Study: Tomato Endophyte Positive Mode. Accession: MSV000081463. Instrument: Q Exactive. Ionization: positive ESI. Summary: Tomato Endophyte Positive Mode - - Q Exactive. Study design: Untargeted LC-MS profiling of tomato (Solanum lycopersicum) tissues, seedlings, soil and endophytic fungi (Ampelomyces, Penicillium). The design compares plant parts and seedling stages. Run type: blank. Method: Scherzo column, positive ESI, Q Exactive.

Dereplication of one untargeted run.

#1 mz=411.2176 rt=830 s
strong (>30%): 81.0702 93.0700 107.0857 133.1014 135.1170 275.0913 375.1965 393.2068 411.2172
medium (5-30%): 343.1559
Fragment formulas: 393.2068 C25H29O4+, 275.0913 C15H15O5+. The ion is C25H31O5+.

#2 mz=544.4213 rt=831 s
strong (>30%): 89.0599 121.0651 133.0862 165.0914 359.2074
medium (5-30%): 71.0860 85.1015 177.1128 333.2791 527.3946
Likely formula C30H54O7 ([M+NH4]+, ion C30H58NO7+). Likely class: Benzene and substituted derivatives.

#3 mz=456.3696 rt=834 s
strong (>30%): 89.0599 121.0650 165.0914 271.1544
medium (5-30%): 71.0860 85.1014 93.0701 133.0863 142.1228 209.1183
Likely formula C26H46O5 ([M+NH4]+, ion C26H50NO5+).

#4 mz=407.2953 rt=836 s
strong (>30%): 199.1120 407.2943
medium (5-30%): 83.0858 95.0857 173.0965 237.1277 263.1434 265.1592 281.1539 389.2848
The ion is C28H39O2+.

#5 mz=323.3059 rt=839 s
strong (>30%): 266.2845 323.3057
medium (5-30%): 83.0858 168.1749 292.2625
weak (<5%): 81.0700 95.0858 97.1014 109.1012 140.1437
The ion is C20H39N2O+. Likely class: Organic carbonic acids and derivatives.
Candidates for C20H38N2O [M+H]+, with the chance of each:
0.22 1-methyl-3-[(9Z,12Z)-octadeca-9,12-dienyl]urea, CCCCCC=CCC=CCCCCCCCCNC(=O)NC
0.05 CCCCCC=CCC=CCCCCCCCCNC(=O)CN (in silico)
0.73 something else
